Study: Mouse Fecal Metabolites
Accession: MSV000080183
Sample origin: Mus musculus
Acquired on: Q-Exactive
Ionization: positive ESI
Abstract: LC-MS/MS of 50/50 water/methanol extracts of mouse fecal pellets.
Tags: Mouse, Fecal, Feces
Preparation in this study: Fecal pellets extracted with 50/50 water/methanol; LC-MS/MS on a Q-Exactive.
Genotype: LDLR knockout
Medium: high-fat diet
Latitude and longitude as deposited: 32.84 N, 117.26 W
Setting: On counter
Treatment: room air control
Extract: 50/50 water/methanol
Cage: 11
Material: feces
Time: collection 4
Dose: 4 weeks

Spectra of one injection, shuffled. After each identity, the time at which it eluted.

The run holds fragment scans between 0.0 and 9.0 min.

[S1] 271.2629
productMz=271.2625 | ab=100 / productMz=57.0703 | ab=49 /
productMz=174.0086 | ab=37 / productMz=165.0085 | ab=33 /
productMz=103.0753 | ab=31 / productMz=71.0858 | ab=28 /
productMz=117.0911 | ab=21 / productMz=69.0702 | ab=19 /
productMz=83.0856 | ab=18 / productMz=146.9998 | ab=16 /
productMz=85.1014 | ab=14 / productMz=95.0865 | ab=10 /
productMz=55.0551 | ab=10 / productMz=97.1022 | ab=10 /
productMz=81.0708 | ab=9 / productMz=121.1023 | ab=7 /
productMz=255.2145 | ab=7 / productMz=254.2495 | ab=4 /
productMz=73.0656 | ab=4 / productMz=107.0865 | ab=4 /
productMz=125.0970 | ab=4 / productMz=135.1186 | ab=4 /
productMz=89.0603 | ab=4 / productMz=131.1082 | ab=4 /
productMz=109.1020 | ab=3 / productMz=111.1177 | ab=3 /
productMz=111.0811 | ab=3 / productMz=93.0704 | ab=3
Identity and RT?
Ion C17H35O2+, likely [M+H]+ of C17H34O2; structure open. (p = 0.98). RT = 6.17 min.
Fragment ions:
m/z 55.0551 C4H7+
m/z 57.0703 C4H9+
m/z 69.0702 C5H9+
m/z 71.0858 C5H11+
m/z 73.0656 C4H9O+
m/z 81.0708 C6H9+
m/z 83.0856 C6H11+
m/z 85.1014 C6H13+
m/z 93.0704 C7H9+
m/z 95.0865 C7H11+
m/z 97.1022 C7H13+
m/z 103.0753 C5H11O2+
m/z 107.0865 C8H11+
m/z 109.1020 C8H13+
m/z 111.0811 C7H11O+
m/z 111.1177 C8H15+
m/z 117.0911 C6H13O2+
m/z 121.1023 C9H13+
m/z 125.0970 C8H13O+
m/z 271.2625 C17H35O2+ precursor

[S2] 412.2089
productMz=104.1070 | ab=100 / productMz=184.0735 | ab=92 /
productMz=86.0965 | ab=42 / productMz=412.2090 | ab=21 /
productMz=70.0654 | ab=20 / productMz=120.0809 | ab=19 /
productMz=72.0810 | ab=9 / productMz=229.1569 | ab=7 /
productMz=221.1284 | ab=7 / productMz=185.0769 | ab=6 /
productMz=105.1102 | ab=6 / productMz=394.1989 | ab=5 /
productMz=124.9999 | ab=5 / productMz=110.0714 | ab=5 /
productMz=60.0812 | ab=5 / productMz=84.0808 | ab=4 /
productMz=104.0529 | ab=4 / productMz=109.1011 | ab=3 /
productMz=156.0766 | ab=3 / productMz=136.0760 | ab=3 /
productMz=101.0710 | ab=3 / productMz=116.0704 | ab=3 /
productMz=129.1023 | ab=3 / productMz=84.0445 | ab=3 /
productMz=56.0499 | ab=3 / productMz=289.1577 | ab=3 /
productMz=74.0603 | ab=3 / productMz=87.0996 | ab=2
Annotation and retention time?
Ion C17H35NO8P+, likely [M+H]+ of C17H34NO8P; structure open. (p = 0.91). RT = 2.38 min.
Fragment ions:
m/z 60.0812 C3H10N+
m/z 70.0654 C4H8N+
m/z 72.0810 C4H10N+
m/z 84.0808 C5H10N+
m/z 86.0965 C5H12N+
m/z 104.1070 C5H14NO+
m/z 120.0809 C8H10N+
m/z 124.9999 C2H6O4P+
m/z 184.0735 C5H15NO4P+
m/z 394.1989 C17H33NO7P+ loss of H2O
m/z 412.2090 C17H35NO8P+ precursor

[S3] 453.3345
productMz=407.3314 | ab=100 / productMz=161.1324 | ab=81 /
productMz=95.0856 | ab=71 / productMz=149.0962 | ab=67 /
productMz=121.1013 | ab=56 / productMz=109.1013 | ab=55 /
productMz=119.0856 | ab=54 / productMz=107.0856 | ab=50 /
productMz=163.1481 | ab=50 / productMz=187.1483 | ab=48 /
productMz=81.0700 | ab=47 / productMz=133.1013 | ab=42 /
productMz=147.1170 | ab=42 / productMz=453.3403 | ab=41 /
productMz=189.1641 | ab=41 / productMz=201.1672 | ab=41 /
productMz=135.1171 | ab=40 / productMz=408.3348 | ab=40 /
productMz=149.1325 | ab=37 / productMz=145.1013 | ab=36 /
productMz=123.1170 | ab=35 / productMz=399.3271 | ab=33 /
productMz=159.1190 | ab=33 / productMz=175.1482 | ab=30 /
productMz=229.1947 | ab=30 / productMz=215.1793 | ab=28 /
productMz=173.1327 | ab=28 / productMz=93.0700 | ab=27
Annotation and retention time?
Ion formula C30H45O3+; adduct and structure open. (p = 0.95). RT = 5.28 min.
Fragment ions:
m/z 81.0700 C6H9+
m/z 93.0700 C7H9+
m/z 95.0856 C7H11+
m/z 107.0856 C8H11+
m/z 109.1013 C8H13+
m/z 119.0856 C9H11+
m/z 121.1013 C9H13+
m/z 123.1170 C9H15+
m/z 133.1013 C10H13+
m/z 135.1171 C10H15+
m/z 145.1013 C11H13+
m/z 147.1170 C11H15+
m/z 149.0962 C10H13O+
m/z 149.1325 C11H17+
m/z 161.1324 C12H17+
m/z 163.1481 C12H19+
m/z 173.1327 C13H17+
m/z 175.1482 C13H19+
m/z 187.1483 C14H19+
m/z 189.1641 C14H21+
m/z 215.1793 C16H23+
m/z 229.1947 C17H25+
m/z 399.3271 C27H43O2+ loss of C3H2O
m/z 407.3314 C29H43O+ loss of CH2O2
m/z 453.3403 C30H45O3+ precursor

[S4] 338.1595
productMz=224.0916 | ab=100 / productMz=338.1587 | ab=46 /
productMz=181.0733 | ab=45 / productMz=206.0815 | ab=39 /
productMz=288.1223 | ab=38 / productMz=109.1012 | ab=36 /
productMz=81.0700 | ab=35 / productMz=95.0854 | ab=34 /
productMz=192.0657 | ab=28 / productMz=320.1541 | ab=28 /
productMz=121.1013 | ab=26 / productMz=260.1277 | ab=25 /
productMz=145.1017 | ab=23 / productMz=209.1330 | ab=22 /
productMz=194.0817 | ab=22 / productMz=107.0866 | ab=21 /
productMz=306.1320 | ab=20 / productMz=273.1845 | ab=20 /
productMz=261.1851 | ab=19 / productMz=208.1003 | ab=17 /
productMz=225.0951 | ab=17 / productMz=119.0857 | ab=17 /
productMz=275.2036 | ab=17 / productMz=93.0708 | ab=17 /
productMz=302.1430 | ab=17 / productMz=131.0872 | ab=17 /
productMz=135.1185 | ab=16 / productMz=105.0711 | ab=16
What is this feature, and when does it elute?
Ion formula C17H24NO6+; adduct and structure open. (p = 0.99). RT = 3.50 min.
Fragment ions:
m/z 81.0700 C6H9+
m/z 93.0708 C7H9+
m/z 95.0854 C7H11+
m/z 107.0866 C8H11+
m/z 109.1012 C8H13+
m/z 119.0857 C9H11+
m/z 121.1013 C9H13+
m/z 145.1017 C11H13+
m/z 181.0733 C9H11NO3+•
m/z 192.0657 C10H10NO3+
m/z 194.0817 C10H12NO3+
m/z 206.0815 C11H12NO3+
m/z 209.1330 C16H17+
m/z 224.0916 C11H14NO4+
m/z 260.1277 C15H18NO3+ loss of C2H6O3
m/z 288.1223 C16H18NO4+ loss of CH6O2
m/z 306.1320 C16H20NO5+ loss of CH4O
m/z 338.1587 C17H24NO6+ precursor

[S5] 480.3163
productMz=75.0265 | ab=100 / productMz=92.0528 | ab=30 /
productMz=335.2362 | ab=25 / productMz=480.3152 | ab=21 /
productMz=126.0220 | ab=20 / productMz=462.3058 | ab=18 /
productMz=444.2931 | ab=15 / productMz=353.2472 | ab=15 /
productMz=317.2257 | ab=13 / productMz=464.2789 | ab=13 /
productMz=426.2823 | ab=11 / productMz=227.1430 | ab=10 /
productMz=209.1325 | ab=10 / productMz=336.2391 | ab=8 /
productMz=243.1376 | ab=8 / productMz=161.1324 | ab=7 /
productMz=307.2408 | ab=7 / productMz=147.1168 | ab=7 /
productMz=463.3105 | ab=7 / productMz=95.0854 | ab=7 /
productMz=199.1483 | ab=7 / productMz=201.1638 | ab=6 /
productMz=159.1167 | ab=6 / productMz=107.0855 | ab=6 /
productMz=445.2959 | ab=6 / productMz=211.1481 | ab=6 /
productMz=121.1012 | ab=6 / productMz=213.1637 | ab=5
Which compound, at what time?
Ion C27H46NO4S+, likely [M+H]+ of C27H45NO4S; structure open. (p = 0.94). RT = 4.23 min.
Candidates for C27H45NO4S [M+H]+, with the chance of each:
0.21 CSCCNC(=O)CCC(C)C1CCC2C3C(O)CC4CC(O)CCC4(C)C3CC(=O)C12C (in silico)
0.79 not listed
Fragment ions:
m/z 75.0265 C3H7S+
m/z 92.0528 C3H10NS+
m/z 95.0854 C7H11+
m/z 107.0855 C8H11+
m/z 121.1012 C9H13+
m/z 126.0220 C2H8NO3S+
m/z 147.1168 C11H15+
m/z 159.1167 C12H15+
m/z 161.1324 C12H17+
m/z 199.1483 C15H19+
m/z 201.1638 C15H21+
m/z 209.1325 C16H17+
m/z 211.1481 C16H19+
m/z 213.1637 C16H21+
m/z 227.1430 C16H19O+
m/z 243.1376 C16H19O2+
m/z 317.2257 C24H29+
m/z 335.2362 C24H31O+
m/z 353.2472 C24H33O2+
m/z 426.2823 C27H40NOS+ loss of 3 H2O
m/z 444.2931 C27H42NO2S+ loss of 2 H2O
m/z 462.3058 C27H44NO3S+ loss of H2O
m/z 480.3152 C27H46NO4S+ precursor

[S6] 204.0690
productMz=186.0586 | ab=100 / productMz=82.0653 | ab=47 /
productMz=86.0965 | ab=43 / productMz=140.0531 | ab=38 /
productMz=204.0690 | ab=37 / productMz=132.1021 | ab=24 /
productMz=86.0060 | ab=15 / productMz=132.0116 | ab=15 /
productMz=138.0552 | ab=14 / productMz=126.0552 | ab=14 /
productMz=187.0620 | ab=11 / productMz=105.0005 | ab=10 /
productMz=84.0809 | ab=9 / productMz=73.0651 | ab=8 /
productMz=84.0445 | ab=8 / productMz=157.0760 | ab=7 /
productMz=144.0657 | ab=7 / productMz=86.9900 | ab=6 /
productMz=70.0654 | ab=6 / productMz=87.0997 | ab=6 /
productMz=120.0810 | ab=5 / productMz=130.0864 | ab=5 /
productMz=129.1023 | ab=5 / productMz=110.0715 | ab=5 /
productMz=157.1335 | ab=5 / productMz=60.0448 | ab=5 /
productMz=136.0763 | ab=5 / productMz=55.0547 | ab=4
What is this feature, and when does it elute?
Best ion formula, uncertain: C8H14NO3S+. (p = 0.70). RT = 0.82 min.
Fragment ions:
m/z 55.0547 C4H7+
m/z 60.0448 C2H6NO+
m/z 70.0654 C4H8N+
m/z 73.0651 C4H9O+
m/z 82.0653 C5H8N+
m/z 84.0445 C4H6NO+
m/z 84.0809 C5H10N+
m/z 86.0060 C3H4NS+
m/z 86.0965 C5H12N+
m/z 86.9900 C3H3OS+
m/z 105.0005 C3H5O2S+ loss of C5H9NO
m/z 120.0810 C8H10N+ loss of H4O3S
m/z 126.0552 C6H8NO2+ loss of C2H6OS
m/z 130.0864 C6H12NO2+ loss of C2H2OS
m/z 132.0116 C4H6NO2S+ loss of C4H8O
m/z 132.1021 C6H14NO2+ loss of C2OS
m/z 136.0763 C8H10NO+ loss of H4O2S
m/z 138.0552 C7H8NO2+ loss of CH6OS
m/z 140.0531 C7H10NS+ loss of CH2O2 + H2O
m/z 144.0657 C6H10NO3+ loss of C2H4S
m/z 186.0586 C8H12NO2S+ loss of H2O
m/z 204.0690 C8H14NO3S+ precursor

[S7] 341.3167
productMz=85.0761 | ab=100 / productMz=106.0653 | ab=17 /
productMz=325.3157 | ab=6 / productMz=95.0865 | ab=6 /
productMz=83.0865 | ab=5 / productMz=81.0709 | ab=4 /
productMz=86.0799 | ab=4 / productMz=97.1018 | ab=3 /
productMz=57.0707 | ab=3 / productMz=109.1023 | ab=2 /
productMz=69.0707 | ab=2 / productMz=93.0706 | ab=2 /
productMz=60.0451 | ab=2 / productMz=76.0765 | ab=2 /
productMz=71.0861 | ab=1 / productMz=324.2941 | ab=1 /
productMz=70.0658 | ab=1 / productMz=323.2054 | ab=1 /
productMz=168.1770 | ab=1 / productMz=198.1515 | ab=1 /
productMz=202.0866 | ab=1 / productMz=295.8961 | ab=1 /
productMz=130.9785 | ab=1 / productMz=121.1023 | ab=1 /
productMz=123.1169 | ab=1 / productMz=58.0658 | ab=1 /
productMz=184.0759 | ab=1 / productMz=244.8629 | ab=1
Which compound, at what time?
Ion C20H41N2O2+, likely [M+H]+ of C20H40N2O2; structure open. (p = 0.86). RT = 5.85 min.
Candidates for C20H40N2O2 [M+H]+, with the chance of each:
0.16 CCCCCCCCCCCCCCCC(=O)NCCCC(N)=O (in silico)
0.84 not listed
Fragment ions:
m/z 81.0709 C6H9+
m/z 83.0865 C6H11+
m/z 85.0761 C4H9N2+
m/z 95.0865 C7H11+
m/z 106.0653 C7H8N+

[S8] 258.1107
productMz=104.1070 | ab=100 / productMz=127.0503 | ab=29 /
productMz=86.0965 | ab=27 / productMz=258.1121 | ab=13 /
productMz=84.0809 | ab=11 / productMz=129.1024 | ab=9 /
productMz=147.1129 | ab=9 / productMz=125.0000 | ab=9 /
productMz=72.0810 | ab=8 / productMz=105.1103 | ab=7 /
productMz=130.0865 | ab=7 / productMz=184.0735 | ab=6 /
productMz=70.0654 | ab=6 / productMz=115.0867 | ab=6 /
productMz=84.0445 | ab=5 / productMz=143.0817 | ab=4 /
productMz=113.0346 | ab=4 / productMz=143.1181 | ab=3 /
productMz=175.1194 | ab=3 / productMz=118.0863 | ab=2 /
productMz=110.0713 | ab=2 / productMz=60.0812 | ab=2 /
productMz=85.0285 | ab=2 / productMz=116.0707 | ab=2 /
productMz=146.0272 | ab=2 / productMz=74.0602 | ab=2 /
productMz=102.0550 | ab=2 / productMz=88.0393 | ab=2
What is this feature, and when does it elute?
Ion formula C8H21NO6P+; adduct and structure open. (p = 0.94). RT = 0.53 min.
Fragment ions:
m/z 70.0654 C4H8N+
m/z 72.0810 C4H10N+
m/z 84.0445 C4H6NO+
m/z 84.0809 C5H10N+
m/z 86.0965 C5H12N+
m/z 104.1070 C5H14NO+
m/z 125.0000 C2H6O4P+
m/z 130.0865 C6H12NO2+
m/z 184.0735 C5H15NO4P+ loss of C3H6O2
m/z 258.1121 C8H21NO6P+ precursor

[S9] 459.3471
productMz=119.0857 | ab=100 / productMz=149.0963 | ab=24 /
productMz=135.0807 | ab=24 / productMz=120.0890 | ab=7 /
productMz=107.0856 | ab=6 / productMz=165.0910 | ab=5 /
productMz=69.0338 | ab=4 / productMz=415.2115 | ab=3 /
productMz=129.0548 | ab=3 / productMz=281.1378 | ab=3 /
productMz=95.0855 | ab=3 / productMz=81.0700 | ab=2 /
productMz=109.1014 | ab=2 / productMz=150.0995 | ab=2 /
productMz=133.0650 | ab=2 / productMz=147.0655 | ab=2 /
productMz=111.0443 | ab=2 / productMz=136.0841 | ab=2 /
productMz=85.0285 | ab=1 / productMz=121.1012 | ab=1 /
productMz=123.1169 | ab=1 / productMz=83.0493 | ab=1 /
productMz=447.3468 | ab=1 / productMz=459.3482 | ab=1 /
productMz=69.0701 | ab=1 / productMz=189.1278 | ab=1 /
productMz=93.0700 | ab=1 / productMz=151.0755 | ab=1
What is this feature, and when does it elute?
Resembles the [M+H-2H2O]+ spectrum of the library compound (CCC1C(O)C2C(CC(O)C3(C)C(C(C)CC(C)C(=O)O)CCC23)C2(C)CCC(O)CC12, m/z 415.3207); the precursor differs by +C2H4O. That gives C29H47O4+. The scaffold is a hypothesis. RT = 4.85 min.
Fragment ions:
m/z 69.0338 C4H5O+
m/z 83.0493 C5H7O+
m/z 85.0285 C4H5O2+
m/z 93.0700 C7H9+
m/z 107.0856 C8H11+
m/z 119.0857 C9H11+
m/z 129.0548 C6H9O3+
m/z 133.0650 C9H9O+
m/z 135.0807 C9H11O+
m/z 147.0655 C6H11O4+
m/z 149.0963 C10H13O+
m/z 189.1278 C13H17O+
m/z 459.3482 C29H47O4+ precursor

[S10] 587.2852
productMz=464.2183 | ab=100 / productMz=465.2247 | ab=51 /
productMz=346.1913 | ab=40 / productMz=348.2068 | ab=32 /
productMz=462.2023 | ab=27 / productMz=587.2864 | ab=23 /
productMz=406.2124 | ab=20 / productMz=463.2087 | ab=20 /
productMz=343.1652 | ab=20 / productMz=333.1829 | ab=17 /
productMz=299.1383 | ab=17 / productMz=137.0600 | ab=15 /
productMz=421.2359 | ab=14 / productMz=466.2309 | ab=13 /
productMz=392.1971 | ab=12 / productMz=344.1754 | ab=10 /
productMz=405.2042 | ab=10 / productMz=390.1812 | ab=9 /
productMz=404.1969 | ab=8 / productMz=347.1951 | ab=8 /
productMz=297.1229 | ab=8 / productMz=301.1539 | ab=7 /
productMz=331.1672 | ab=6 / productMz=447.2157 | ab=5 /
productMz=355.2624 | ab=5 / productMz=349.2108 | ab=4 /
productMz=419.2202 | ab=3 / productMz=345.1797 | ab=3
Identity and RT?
Ion C33H39N4O6+, likely [M+H]+ of C33H38N4O6; structure open. Class: Tetrapyrroles and derivatives. (p = 0.98). RT = 3.76 min.
Candidates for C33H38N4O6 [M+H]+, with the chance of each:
0.22 C=CC1=C(C)C(Cc2[nH]c(C=c3[nH]c(=CC4=NC(=O)C(C)C4=CC)c(C)c3CCC(=O)O)c(CCC(=O)O)c2C)NC1=O
0.78 not listed
Fragment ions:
m/z 137.0600 C8H9O2+
m/z 297.1229 C17H17N2O3+
m/z 299.1383 C17H19N2O3+
m/z 301.1539 C17H21N2O3+
m/z 343.1652 C19H23N2O4+
m/z 344.1754 C22H22N3O+
m/z 346.1913 C22H24N3O+
m/z 348.2068 C22H26N3O+
m/z 390.1812 C23H24N3O3+
m/z 392.1971 C23H26N3O3+
m/z 404.1969 C24H26N3O3+
m/z 406.2124 C24H28N3O3+
m/z 447.2157 C28H31O5+
m/z 462.2023 C26H28N3O5+
m/z 463.2087 C28H31O6+
m/z 464.2183 C26H30N3O5+
m/z 465.2247 C28H33O6+
m/z 587.2864 C33H39N4O6+ precursor

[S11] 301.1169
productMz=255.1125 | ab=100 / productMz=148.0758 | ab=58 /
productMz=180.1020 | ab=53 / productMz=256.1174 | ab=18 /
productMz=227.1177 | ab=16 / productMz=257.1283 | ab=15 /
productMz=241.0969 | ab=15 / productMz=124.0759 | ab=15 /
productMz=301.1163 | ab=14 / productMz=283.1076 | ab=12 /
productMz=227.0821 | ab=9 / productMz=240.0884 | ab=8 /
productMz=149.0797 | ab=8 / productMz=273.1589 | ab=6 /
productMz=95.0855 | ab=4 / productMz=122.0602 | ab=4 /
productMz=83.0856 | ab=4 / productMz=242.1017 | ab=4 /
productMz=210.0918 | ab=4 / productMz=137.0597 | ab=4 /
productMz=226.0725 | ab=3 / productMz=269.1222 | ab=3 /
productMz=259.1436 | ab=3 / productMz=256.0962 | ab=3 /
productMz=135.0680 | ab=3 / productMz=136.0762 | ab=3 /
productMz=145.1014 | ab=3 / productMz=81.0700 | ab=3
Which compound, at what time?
Ion C16H17N2O4+, likely [M+H]+ of C16H16N2O4; structure open. (p = 0.92). RT = 3.06 min.
Fragment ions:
m/z 95.0855 C7H11+
m/z 122.0602 C7H8NO+
m/z 124.0759 C7H10NO+
m/z 148.0758 C9H10NO+
m/z 180.1020 C10H14NO2+
m/z 227.0821 C13H11N2O2+ loss of C3H6O2
m/z 227.1177 C14H15N2O+ loss of C2H2O3
m/z 241.0969 C14H13N2O2+ loss of C2H4O2
m/z 255.1125 C15H15N2O2+ loss of CH2O2
m/z 257.1283 C15H17N2O2+ loss of CO2
m/z 283.1076 C16H15N2O3+ loss of H2O
m/z 301.1163 C16H17N2O4+ precursor

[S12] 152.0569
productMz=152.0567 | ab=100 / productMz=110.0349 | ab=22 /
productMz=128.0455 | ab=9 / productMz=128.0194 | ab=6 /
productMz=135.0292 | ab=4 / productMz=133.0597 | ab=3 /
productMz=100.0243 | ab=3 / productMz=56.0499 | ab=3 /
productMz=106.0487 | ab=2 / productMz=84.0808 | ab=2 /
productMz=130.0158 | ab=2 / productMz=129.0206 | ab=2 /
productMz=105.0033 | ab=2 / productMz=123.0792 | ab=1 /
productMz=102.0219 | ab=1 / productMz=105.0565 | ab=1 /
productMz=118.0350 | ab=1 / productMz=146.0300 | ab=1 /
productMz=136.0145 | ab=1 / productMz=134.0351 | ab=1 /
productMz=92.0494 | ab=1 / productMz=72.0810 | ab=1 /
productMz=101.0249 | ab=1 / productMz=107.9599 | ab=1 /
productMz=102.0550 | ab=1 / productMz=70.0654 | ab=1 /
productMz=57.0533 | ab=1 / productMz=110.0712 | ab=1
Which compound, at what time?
Ion formula C5H6N5O+; adduct and structure open. Class: Imidazopyrimidines. (p = 1.00). RT = 0.49 min.
Fragment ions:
m/z 56.0499 C3H6N+ loss of C2N4O
m/z 110.0349 C4H4N3O+ loss of CH2N2
m/z 135.0292 C5H3N4O+ loss of NH3
m/z 152.0567 C5H6N5O+ precursor

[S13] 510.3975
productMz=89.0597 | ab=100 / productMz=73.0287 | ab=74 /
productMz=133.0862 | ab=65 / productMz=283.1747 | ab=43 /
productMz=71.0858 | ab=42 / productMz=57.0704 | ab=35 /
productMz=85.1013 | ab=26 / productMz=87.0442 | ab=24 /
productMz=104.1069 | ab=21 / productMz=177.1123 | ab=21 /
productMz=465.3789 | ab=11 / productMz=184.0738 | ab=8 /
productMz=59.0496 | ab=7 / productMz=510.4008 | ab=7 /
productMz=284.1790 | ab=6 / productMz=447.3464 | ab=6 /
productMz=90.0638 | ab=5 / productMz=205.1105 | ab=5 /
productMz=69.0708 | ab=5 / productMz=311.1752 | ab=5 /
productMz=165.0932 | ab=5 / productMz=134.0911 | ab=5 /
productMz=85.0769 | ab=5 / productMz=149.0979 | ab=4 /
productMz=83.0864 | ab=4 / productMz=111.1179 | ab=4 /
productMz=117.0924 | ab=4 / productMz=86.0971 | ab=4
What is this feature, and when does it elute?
Ion formula C26H56NO8+; adduct and structure open. (p = 0.97). RT = 5.72 min.
Fragment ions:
m/z 57.0704 C4H9+
m/z 59.0496 C3H7O+
m/z 69.0708 C5H9+
m/z 71.0858 C5H11+
m/z 73.0287 C3H5O2+
m/z 83.0864 C6H11+
m/z 85.1013 C6H13+
m/z 87.0442 C4H7O2+
m/z 89.0597 C4H9O2+
m/z 133.0862 C6H13O3+
m/z 177.1123 C8H17O4+
m/z 283.1747 C12H27O7+
m/z 465.3789 C25H53O7+ loss of CH3NO
m/z 510.4008 C26H56NO8+ precursor

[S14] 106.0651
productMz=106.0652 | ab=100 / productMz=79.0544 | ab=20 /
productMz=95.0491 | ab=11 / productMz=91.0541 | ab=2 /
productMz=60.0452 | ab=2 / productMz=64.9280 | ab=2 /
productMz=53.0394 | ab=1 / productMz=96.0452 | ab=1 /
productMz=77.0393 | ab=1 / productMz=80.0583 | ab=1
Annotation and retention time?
Ion formula C7H8N+; adduct and structure open. (p = 0.99). RT = 3.53 min.
Fragment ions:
m/z 53.0394 C4H5+ loss of C3H3N
m/z 79.0544 C6H7+ loss of HCN
m/z 106.0652 C7H8N+ precursor

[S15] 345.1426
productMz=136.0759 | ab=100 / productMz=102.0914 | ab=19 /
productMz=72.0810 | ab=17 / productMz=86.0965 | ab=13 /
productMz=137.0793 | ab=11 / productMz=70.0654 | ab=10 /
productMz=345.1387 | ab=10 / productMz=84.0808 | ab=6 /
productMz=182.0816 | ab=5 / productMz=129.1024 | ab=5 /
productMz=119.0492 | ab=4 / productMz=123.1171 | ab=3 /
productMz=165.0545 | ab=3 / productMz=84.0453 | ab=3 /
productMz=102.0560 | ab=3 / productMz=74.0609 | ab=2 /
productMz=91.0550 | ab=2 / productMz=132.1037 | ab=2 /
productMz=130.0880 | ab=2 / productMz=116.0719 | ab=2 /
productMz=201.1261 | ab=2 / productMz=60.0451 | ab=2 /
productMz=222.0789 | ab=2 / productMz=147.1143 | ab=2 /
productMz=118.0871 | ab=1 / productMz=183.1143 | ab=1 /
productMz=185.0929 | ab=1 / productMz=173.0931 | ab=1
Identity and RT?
Level 3: C18H20N2O5 | [M+H]+ | Tyr-Tyr or isomer | c1cc(O)ccc1CC(N)C(=O)NC(Cc1ccc(O)cc1)C(=O)O. RT = 1.28 min.
Fragment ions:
m/z 84.0453 C4H6NO+
m/z 84.0808 C5H10N+
m/z 86.0965 C5H12N+
m/z 91.0550 C7H7+
m/z 102.0914 C5H12NO+
m/z 118.0871 C5H12NO2+
m/z 119.0492 C8H7O+
m/z 123.1171 C9H15+
m/z 129.1024 C6H13N2O+
m/z 136.0759 C8H10NO+
m/z 165.0545 C9H9O3+
m/z 182.0816 C9H12NO3+

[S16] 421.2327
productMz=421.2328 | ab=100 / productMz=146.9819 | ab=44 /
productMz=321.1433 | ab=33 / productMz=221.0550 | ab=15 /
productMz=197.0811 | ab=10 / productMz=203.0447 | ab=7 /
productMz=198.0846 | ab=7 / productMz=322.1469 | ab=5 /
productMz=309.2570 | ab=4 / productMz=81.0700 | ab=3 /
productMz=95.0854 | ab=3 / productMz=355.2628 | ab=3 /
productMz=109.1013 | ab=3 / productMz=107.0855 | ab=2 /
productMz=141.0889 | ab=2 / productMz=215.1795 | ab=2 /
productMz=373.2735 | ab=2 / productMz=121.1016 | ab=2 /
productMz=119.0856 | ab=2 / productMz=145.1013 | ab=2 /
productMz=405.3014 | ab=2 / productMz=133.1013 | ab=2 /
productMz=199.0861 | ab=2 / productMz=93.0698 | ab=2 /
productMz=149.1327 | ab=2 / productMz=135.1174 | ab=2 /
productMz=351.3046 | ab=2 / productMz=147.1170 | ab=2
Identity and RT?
[M+Na]+ of C18H39O7P. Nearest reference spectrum Tri(butoxyethyl)phosphate, CCCCOCCOP(=O)(OCCOCCCC)OCCOCCCC; the fit is partial, so an isomer is as likely. RT = 5.33 min.
Fragment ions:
m/z 141.0889 C6H14NaO2+
m/z 146.9819 C2H5NaO4P+
m/z 203.0447 C6H13NaO4P+
m/z 221.0550 C6H15NaO5P+
m/z 321.1433 C12H27NaO6P+
m/z 421.2328 C18H39NaO7P+ precursor

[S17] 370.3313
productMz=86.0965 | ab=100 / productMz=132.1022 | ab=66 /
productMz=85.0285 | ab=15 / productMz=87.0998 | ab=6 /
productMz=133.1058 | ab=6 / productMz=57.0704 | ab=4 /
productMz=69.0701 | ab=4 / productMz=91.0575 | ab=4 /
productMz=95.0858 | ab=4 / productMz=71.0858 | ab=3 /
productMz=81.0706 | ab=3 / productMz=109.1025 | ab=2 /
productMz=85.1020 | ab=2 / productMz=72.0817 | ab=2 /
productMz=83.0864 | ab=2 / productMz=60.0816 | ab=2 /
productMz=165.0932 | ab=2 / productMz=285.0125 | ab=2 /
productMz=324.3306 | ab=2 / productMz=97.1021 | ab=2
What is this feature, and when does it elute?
Ion C22H44NO3+, likely [M+H]+ of C22H43NO3; structure open. (p = 0.98). RT = 5.80 min.
Candidates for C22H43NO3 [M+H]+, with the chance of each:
0.30 Leu-C16:0, CCCCCCCCCCCCCCCC(=O)NC(CC(C)C)C(=O)O
0.09 N-Palmitoyl isoleucine, CCCCCCCCCCCCCCCC(=O)NC(C(=O)O)C(C)CC
0.61 not listed
Fragment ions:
m/z 57.0704 C4H9+
m/z 85.0285 C4H5O2+
m/z 86.0965 C5H12N+
m/z 132.1022 C6H14NO2+

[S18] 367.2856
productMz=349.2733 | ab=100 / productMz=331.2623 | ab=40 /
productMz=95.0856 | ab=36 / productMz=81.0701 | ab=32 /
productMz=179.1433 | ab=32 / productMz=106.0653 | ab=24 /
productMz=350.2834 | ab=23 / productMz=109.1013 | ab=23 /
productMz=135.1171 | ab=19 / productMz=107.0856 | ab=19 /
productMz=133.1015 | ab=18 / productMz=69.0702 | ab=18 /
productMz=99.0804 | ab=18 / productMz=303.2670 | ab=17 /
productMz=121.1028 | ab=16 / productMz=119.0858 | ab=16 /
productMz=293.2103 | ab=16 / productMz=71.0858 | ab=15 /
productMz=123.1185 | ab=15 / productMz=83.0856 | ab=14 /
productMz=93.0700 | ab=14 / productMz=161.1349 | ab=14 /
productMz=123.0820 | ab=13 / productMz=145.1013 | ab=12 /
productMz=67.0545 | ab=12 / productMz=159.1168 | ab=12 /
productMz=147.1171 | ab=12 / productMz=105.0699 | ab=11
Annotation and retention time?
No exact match. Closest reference: FA 18:1;O2 ([M+H-H2O]+ 297.2424), shifted by +70.0419 (+C4H6O). That gives C22H39O4+. The link is tentative. RT = 5.26 min.
Fragment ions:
m/z 67.0545 C5H7+
m/z 69.0702 C5H9+
m/z 71.0858 C5H11+
m/z 81.0701 C6H9+
m/z 83.0856 C6H11+
m/z 93.0700 C7H9+
m/z 95.0856 C7H11+
m/z 99.0804 C6H11O+
m/z 105.0699 C8H9+
m/z 107.0856 C8H11+
m/z 109.1013 C8H13+
m/z 119.0858 C9H11+
m/z 133.1015 C10H13+
m/z 135.1171 C10H15+
m/z 145.1013 C11H13+
m/z 147.1171 C11H15+
m/z 159.1168 C12H15+
m/z 179.1433 C12H19O+
m/z 331.2623 C22H35O2+ loss of 2 H2O
m/z 349.2733 C22H37O3+ loss of H2O
m/z 350.2834 C22H38O3+•

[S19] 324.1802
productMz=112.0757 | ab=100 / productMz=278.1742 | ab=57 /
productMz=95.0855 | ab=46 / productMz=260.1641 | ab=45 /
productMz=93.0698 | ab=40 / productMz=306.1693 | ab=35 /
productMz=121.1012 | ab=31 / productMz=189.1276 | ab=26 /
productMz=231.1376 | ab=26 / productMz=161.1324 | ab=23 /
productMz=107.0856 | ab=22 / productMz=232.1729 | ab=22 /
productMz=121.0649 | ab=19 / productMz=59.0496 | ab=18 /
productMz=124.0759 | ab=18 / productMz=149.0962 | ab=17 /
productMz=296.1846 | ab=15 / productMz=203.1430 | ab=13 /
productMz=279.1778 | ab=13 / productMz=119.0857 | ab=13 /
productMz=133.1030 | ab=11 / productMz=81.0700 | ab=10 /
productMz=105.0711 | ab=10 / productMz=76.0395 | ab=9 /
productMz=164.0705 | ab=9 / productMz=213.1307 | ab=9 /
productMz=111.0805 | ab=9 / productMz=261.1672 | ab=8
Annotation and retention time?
Ion C17H26NO5+, likely [M+H]+ of C17H25NO5; structure open. (p = 0.73). RT = 2.95 min.
Fragment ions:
m/z 59.0496 C3H7O+
m/z 76.0395 C2H6NO2+
m/z 81.0700 C6H9+
m/z 93.0698 C7H9+
m/z 95.0855 C7H11+
m/z 105.0711 C8H9+
m/z 107.0856 C8H11+
m/z 111.0805 C7H11O+
m/z 112.0757 C6H10NO+
m/z 119.0857 C9H11+
m/z 121.0649 C8H9O+
m/z 121.1012 C9H13+
m/z 124.0759 C7H10NO+
m/z 149.0962 C10H13O+
m/z 161.1324 C12H17+
m/z 164.0705 C9H10NO2+
m/z 189.1276 C13H17O+
m/z 203.1430 C14H19O+
m/z 231.1376 C15H19O2+ loss of C2H7NO3
m/z 260.1641 C16H22NO2+ loss of CH2O2 + H2O
m/z 278.1742 C16H24NO3+ loss of CH2O2
m/z 296.1846 C16H26NO4+ loss of CO
m/z 306.1693 C17H24NO4+ loss of H2O
